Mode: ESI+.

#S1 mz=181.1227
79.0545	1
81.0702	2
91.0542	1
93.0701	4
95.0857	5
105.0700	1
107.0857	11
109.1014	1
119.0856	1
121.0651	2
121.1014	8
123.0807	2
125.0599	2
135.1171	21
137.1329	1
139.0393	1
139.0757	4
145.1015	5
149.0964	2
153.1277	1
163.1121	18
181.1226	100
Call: Dihydroactinidiolide, C11H16O2, [M+H]+, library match (level 2). SMILES CC1(C)CCCC2(C)OC(=O)C=C12. Retention 7.8 min.
Fragment ions: 181.1226: C11H17O2+ (precursor) | 163.1121: C11H15O+ | 153.1277: C10H17O+ | 145.1015: C11H13+ | 139.0757: C8H11O2+ | 137.1329: C10H17+ | 135.1171: C10H15+ | 125.0599: C7H9O2+ | 123.0807: C8H11O+ | 121.1014: C9H13+ | 121.0651: C8H9O+ | 119.0856: C9H11+ | 109.1014: C8H13+ | 107.0857: C8H11+ | 105.0700: C8H9+ | 95.0857: C7H11+ | 93.0701: C7H9+ | 91.0542: C7H7+ | 81.0702: C6H9+ | 79.0545: C6H7+

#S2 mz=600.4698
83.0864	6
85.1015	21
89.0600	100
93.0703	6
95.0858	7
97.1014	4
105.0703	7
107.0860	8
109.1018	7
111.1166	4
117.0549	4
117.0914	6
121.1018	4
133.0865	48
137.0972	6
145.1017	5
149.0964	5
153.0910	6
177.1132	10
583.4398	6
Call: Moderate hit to Polidocanol, C(CCCCC)CCCCCCOCCOCCOCCOCCOCCOCCOCCOCCOCCO; C30H62O10 as [M+NH4]+. The formula is firmer than the structure. Chain, branch and double-bond positions are not determined. Compound class: Organic oxygen compounds / Organooxygen compounds. Retention 10.9 min.
Fragment ions: 177.1132: C8H17O4+ | 133.0865: C6H13O3+ | 117.0914: C6H13O2+ | 89.0600: C4H9O2+ | 85.1015: C6H13+

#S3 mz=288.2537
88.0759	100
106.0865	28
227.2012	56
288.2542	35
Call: [M+H]+ of Lauryl diethanolamide (C16H33NO3); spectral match. CCCCCCCCCCCC(=O)N(CCO)CCO The spectrum does not place double bonds or branches. Compound class: Fatty Acyls. Retention 9.1 min.
Fragment ions: 288.2542: C16H34NO3+ (precursor) | 227.2012: C14H27O2+ | 106.0865: C4H12NO2+ | 88.0759: C4H10NO+

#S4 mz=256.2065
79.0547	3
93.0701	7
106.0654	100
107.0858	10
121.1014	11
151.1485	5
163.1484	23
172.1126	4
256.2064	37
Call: Not annotated. Retention 11.2 min.

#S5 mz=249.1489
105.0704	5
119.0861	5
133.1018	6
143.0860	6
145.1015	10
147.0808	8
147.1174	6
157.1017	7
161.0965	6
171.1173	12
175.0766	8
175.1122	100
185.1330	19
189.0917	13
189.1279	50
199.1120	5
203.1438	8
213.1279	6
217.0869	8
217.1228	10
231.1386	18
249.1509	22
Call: Formula C15H20O3, ion [M+H]+. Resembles parthenolide (C=C1C(=O)OC2C1CCC(C)=CCCC1(C)OC21) but not peak for peak; possibly an isomer. The spectrum does not separate it from Damsin (C=C1C(=O)OC2C1CCC(C)C1CCC(=O)C12C). Retention 8.7 min.
Fragment ions: 249.1509: C15H21O3+ (precursor) | 231.1386: C15H19O2+ | 213.1279: C15H17O+ | 203.1438: C14H19O+ | 189.1279: C13H17O+ | 189.0917: C12H13O2+ | 185.1330: C14H17+ | 175.1122: C12H15O+ | 175.0766: C11H11O2+ | 171.1173: C13H15+ | 161.0965: C11H13O+ | 157.1017: C12H13+ | 147.1174: C11H15+ | 147.0808: C10H11O+ | 145.1015: C11H13+ | 143.0860: C11H11+ | 133.1018: C10H13+ | 119.0861: C9H11+ | 105.0704: C8H9+

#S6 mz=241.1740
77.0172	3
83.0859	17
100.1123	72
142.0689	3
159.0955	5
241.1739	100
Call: Level 2: N,N'-Dicyclohexylthiourea | C13H24N2S | [M+H]+ | S=C(NC1CCCCC1)NC1CCCCC1. Retention 9.7 min.
Fragment ions: 241.1739: C13H25N2S+ (precursor) | 159.0955: C7H15N2S+ from *NC(=S)NC1CCCCC1 | 142.0689: C7H12NS+ from *C(=S)NC1CCCCC1 | 100.1123: C6H14N+ from *NC1CCCCC1 | 83.0859: C6H11+ from *C1CCCCC1

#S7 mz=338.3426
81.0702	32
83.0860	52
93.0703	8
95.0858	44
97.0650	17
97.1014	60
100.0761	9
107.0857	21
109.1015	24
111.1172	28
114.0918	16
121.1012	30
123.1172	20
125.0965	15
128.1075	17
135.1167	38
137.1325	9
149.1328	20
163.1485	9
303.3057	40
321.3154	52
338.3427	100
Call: Level 2: C22H43NO | [M+H]+ | NCCCCCCCCCCCCCCCC(=O)C1CCCCC1 Chain, branch and double-bond positions are not determined. Retention 11.5 min.
Fragment ions: 338.3427: C22H44NO+ (precursor) | 321.3154: C22H41O+ | 303.3057: C22H39+ | 163.1485: C12H19+ | 149.1328: C11H17+ | 135.1167: C10H15+ | 128.1075: C7H14NO+ | 125.0965: C8H13O+ | 123.1172: C9H15+ | 121.1012: C9H13+ | 114.0918: C6H12NO+ | 111.1172: C8H15+ | 109.1015: C8H13+ | 107.0857: C8H11+ | 100.0761: C5H10NO+ | 97.1014: C7H13+ | 97.0650: C6H9O+ | 95.0858: C7H11+ | 93.0703: C7H9+ | 83.0860: C6H11+ | 81.0702: C6H9+

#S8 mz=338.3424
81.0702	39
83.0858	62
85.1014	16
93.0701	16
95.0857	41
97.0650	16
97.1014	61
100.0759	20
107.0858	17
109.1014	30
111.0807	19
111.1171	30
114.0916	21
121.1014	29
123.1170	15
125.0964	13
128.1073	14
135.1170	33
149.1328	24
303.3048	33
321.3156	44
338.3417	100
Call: [M+H]+ of FA 22:1 amide, C22H43NO; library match, given at the level the spectrum supports. Compound class: fatty acid amide. Retention 12.4 min.
Fragment ions: 338.3417: C22H44NO+ (precursor) | 321.3156: C22H41O+ | 303.3048: C22H39+ | 149.1328: C11H17+ | 135.1170: C10H15+ | 128.1073: C7H14NO+ | 125.0964: C8H13O+ | 123.1170: C9H15+ | 121.1014: C9H13+ | 114.0916: C6H12NO+ | 111.1171: C8H15+ | 111.0807: C7H11O+ | 109.1014: C8H13+ | 107.0858: C8H11+ | 100.0759: C5H10NO+ | 97.1014: C7H13+ | 97.0650: C6H9O+ | 95.0857: C7H11+ | 93.0701: C7H9+ | 85.1014: C6H13+ | 83.0858: C6H11+ | 81.0702: C6H9+

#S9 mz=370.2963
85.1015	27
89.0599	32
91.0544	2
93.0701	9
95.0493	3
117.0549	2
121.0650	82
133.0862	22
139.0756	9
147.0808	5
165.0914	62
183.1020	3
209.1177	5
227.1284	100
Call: MG 18:3, C21H36O4, [M+NH4]+ (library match). Belongs to monoacylglycerol. Retention 10.7 min.
Fragment ions: 227.1284: C12H19O4+ | 183.1020: C10H15O3+ | 165.0914: C10H13O2+ | 147.0808: C10H11O+ | 139.0756: C8H11O2+ | 121.0650: C8H9O+ | 95.0493: C6H7O+ | 93.0701: C7H9+ | 85.1015: C6H13+

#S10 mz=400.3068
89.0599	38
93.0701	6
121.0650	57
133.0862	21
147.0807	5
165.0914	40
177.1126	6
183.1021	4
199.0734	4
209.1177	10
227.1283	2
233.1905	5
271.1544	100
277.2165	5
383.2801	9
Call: Tentative: misoprostol (C22H38O5, [M+NH4]+), CCCCC(C)(O)CC=CC1C(O)CC(=O)C1CCCCCCC(=O)OC, or a close isomer. The spectrum does not separate it from Unoprostone (CCCCCCCC(=O)CCC1C(O)CC(O)C1CC=CCCCC(=O)O). Compound class: Fatty Acyls. Retention 10.4 min.
Fragment ions: 271.1544: C14H23O5+ | 165.0914: C10H13O2+ | 121.0650: C8H9O+

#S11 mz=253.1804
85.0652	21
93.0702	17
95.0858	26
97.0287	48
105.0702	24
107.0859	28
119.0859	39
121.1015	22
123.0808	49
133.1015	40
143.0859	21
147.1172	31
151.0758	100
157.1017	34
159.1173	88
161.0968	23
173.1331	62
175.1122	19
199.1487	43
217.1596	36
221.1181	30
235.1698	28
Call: Formula C15H24O3 ([M+H]+), rings plus double bonds: 4. No structure assigned. Retention 8.0 min.
Fragment ions: 235.1698: C15H23O2+ | 217.1596: C15H21O+ | 199.1487: C15H19+ | 175.1122: C12H15O+ | 173.1331: C13H17+ | 159.1173: C12H15+ | 157.1017: C12H13+ | 151.0758: C9H11O2+ | 147.1172: C11H15+ | 133.1015: C10H13+ | 123.0808: C8H11O+ | 121.1015: C9H13+ | 119.0859: C9H11+ | 107.0859: C8H11+ | 105.0702: C8H9+ | 97.0287: C5H5O2+ | 95.0858: C7H11+ | 93.0702: C7H9+ | 85.0652: C5H9O+

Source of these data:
Source given for the study: environmental samples
MS platform: Q Exactive
Study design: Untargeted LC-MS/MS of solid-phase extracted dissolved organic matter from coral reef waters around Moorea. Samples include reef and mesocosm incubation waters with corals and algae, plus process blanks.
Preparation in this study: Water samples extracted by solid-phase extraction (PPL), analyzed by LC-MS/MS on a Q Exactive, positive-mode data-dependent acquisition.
Setting: coral reef, Moorea
Material: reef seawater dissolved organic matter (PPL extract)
Extract: solid-phase extraction (PPL)
Project: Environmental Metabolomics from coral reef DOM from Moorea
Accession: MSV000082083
